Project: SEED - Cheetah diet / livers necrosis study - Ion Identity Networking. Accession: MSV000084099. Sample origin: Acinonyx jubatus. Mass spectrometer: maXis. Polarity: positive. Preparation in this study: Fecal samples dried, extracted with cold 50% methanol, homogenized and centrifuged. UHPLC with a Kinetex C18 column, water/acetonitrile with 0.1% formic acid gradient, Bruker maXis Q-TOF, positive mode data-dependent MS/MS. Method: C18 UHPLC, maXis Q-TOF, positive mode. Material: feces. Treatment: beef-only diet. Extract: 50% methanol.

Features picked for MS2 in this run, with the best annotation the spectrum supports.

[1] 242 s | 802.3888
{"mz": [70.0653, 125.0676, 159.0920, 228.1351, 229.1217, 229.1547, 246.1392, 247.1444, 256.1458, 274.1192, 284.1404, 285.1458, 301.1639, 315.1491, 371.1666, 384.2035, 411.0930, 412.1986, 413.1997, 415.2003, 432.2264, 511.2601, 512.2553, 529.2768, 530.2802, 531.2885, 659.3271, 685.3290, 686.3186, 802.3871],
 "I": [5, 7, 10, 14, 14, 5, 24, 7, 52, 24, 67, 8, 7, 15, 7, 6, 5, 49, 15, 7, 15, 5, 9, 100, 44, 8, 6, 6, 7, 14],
 "ion": ["C4H8N+", "", "C10H11N2+", "C10H18N3O3+", "", "C11H21N2O3+", "", "", "C15H18N3O+", "C14H16N3O3+", "C16H18N3O2+", "", "", "C21H19N2O+", "", "", "", "", "", "", "", "C32H35N2O4+", "C31H34N3O4+", "", "", "", "", "", "", "C40H52N9O9+ (precursor)"]}
Annotation: Likely formula C40H51N9O9 ([M+H]+, ion C40H52N9O9+). Likely class: Carboxylic acids and derivatives. Confidence 0.92.
Ranked candidates for C40H51N9O9 [M+H]+: CC(C)C(NC(=O)C(CCC(N)=O)NC(=O)C(Cc1c[nH]c2ccccc12)NC(=O)C1CCCN1C(=O)C(Cc1c[nH]c2ccccc12)NC(=O)C(N)CO)C(=O)O (in silico), p=0.18 | not listed, p=0.82

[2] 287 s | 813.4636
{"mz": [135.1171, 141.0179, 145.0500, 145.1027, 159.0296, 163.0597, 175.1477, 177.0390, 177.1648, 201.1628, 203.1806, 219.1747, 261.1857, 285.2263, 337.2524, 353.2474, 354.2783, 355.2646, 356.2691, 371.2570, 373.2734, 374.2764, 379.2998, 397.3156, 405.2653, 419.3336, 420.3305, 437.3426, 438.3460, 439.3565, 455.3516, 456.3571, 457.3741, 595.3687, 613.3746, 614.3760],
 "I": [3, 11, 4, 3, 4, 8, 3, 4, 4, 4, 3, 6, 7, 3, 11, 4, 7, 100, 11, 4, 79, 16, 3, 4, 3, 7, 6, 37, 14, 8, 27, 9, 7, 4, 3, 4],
 "ion": ["", "C6H5O4+", "", "", "C6H7O5+", "C6H11O5+", "", "C6H9O6+", "C13H21+", "", "", "C15H23O+", "C17H25O2+", "", "C24H33O+", "C24H33O2+", "", "C24H35O2+", "", "", "C24H37O3+", "", "", "", "", "C30H43O+", "", "C30H45O2+", "", "C30H47O2+", "C30H47O3+", "", "", "", "", ""]}
Annotation: Likely formula C42H68O15 ([M+H]+, ion C42H69O15+). Confidence 0.92.

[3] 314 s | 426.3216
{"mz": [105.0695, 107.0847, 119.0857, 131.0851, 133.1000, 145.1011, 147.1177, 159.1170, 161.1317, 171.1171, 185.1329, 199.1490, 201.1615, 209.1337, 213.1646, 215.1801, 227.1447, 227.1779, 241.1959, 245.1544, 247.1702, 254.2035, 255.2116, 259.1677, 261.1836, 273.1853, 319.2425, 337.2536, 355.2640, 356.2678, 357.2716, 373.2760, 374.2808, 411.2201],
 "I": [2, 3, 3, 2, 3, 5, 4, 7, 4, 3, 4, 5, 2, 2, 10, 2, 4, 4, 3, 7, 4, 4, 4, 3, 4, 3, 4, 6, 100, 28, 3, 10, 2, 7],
 "ion": ["", "", "", "", "", "C11H13+", "C11H15+", "C12H15+", "", "", "", "C15H19+", "", "", "C16H21+", "", "", "", "", "", "", "", "", "", "", "", "", "C24H33O+ (H11NO4 lost)", "C24H35O2+ (H9NO3 lost)", "", "", "C24H37O3+ (2 H2O + NH3 lost)", "", ""]}
Annotation: cholic acid, CC(CCC(=O)O)C1CCC2C3C(O)CC4CC(O)CCC4(C)C3CC(O)C12C or a close isomer (C24H40O5, [M+NH4]+). Likely class: Steroids and steroid derivatives. Confidence 0.98.
Ranked candidates for C24H40O5 [M+NH4]+: cholic acid, CC(CCC(=O)O)C1CCC2C3C(O)CC4CC(O)CCC4(C)C3CC(O)C12C, p=0.45 | Muricholic acid, CC(CCC(=O)O)C1CCC2C3C(O)C(O)C4CC(O)CCC4(C)C3CCC12C, p=0.10 | CC(CCC(=O)O)C1C(O)CC2C3C(O)CC4CCCCC4(C)C3CC(O)C21C, p=0.07 | CC(CCC(=O)O)C1CC(O)C2C3CCC4CC(O)CCC4(C)C3C(O)CC12C, p=0.05 | 1,3,12-Trihydroxycholan-24-oic acid, CC(CCC(=O)O)C1CCC2C3CCC4CC(O)CC(O)C4(C)C3CC(O)C12C, p=0.04 | not listed, p=0.29

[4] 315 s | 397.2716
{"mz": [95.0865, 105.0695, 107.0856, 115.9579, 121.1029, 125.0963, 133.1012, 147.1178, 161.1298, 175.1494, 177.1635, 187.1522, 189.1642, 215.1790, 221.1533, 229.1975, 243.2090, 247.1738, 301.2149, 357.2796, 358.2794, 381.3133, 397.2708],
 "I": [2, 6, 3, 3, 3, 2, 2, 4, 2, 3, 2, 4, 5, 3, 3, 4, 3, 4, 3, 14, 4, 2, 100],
 "ion": ["C7H11+", "C8H9+", "C8H11+", "", "", "C8H13O+", "C10H13+", "C11H15+", "", "C13H19+", "C13H21+", "", "C14H21+", "C16H23+", "C14H21O2+", "", "", "", "C18H30NaO2+ (C6H8O lost)", "C24H37O2+ (HNaO lost)", "", "", "C24H38NaO3+ (precursor)"]}
Annotation: Composition C24H38NaO3+; not identified further. Confidence 0.93.
